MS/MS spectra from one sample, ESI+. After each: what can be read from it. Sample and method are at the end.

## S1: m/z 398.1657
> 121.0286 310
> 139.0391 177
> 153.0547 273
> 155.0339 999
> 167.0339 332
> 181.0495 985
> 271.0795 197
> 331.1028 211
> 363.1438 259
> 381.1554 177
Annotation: Assigned ions: 181.0495 C9H9O4+, 167.0339 C8H7O4+, 155.0339 C7H7O4+. Likely formula C15H24O11 ([M+NH4]+, ion C15H28NO11+). Confidence 0.90. RT = 260 s

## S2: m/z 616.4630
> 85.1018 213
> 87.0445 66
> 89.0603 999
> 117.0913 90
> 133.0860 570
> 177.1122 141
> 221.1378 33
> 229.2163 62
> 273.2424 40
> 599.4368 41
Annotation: Peaks explained: 177.1122 C8H17O4+, 133.0860 C6H13O3+, 89.0603 C4H9O2+, 85.1018 C6H13+. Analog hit: Polidocanol | CCCCCCCCCCCCOCCOCCOCCOCCOCCOCCOCCOCCOCCO | [M+NH4]+ | delta +15.9949 | +O. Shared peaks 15, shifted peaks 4. Likely C30H62O11, observed as [M+NH4]+. The link is tentative. RT = 617 s

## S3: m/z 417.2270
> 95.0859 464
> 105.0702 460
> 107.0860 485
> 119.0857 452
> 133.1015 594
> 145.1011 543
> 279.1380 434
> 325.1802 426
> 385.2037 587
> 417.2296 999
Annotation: Main product ions: 145.1011 C11H13+, 133.1015 C10H13+, 107.0860 C8H11+. The ion is C24H33O6+. Confidence 1.00. RT = 598 s

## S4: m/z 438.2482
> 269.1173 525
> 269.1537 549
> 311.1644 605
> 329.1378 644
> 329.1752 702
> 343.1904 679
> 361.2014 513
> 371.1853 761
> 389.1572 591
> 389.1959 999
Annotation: Peaks explained: 389.1959 C22H29O6+, 371.1853 C22H27O5+, 329.1752 C20H25O4+. Likely formula C23H32O7 ([M+NH4]+, ion C23H36NO7+). Confidence 0.97. RT = 588 s

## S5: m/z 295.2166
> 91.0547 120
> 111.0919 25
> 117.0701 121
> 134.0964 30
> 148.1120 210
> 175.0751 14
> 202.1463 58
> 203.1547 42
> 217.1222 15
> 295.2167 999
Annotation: Assigned ions: 203.1547 C13H19N2+, 148.1120 C10H14N+, 134.0964 C9H12N+, 117.0701 C9H9+, 111.0919 C6H11N2+, 91.0547 C7H7+. The ion is C20H27N2+. Confidence 0.99. RT = 404 s

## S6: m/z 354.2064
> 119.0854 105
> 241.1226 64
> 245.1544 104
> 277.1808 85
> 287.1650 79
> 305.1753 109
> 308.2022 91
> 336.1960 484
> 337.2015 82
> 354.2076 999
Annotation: Assigned ions: 336.1960 C22H26NO2+, 245.1544 C16H21O2+, 119.0854 C9H11+. The ion is C22H28NO3+. Confidence 0.99. RT = 612 s

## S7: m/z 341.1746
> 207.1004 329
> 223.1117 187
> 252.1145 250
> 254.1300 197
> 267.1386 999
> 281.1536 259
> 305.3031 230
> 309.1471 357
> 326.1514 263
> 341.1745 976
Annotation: Fragment formulas: 281.1536 C19H21O2+, 267.1386 C18H19O2+, 223.1117 C16H15O+. The ion is C21H25O4+. Confidence 0.98. RT = 595 s

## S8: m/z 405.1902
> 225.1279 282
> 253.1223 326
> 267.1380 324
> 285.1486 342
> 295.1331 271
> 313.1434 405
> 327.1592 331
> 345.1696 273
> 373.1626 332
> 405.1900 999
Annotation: Main product ions: 313.1434 C19H21O4+, 285.1486 C18H21O3+. The ion is C22H29O7+. Confidence 1.00. RT = 560 s

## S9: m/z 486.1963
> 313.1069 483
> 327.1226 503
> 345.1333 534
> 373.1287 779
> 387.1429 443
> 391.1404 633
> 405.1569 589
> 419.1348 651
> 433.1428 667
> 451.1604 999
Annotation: Assigned ions: 451.1604 C22H27O10+, 373.1287 C20H21O7+. The ion is C22H32NO11+. Confidence 0.99. RT = 300 s

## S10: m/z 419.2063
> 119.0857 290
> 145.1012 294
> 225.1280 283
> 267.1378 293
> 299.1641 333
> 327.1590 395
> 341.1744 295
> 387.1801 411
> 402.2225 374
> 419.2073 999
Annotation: Main product ions: 387.1801 C22H27O6+, 327.1590 C20H23O4+, 299.1641 C19H23O3+, 145.1012 C11H13+. The ion is C23H31O7+. Confidence 1.00. RT = 584 s

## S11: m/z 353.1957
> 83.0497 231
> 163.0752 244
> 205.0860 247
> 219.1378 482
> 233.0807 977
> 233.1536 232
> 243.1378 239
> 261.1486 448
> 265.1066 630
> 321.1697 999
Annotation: Assigned ions: 321.1697 C18H25O5+, 261.1486 C16H21O3+, 219.1378 C14H19O2+. Likely formula C19H28O6 ([M+H]+, ion C19H29O6+). Confidence 0.92. RT = 592 s

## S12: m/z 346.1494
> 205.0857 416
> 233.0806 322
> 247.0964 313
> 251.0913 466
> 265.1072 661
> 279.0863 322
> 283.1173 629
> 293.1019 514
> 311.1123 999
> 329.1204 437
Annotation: Fragments: 311.1123 C15H19O7+, 293.1019 C15H17O6+, 283.1173 C14H19O6+, 265.1072 C14H17O5+, 251.0913 C13H15O5+, 205.0857 C12H13O3+. Likely formula C15H20O8 ([M+NH4]+, ion C15H24NO8+). Confidence 0.97. RT = 256 s

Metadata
Source given for the study: environmental samples
Acquired on: Q Exactive
Material: seawater dissolved organic matter
Setting: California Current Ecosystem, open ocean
Extract: solid-phase extraction, PPL cartridge
Data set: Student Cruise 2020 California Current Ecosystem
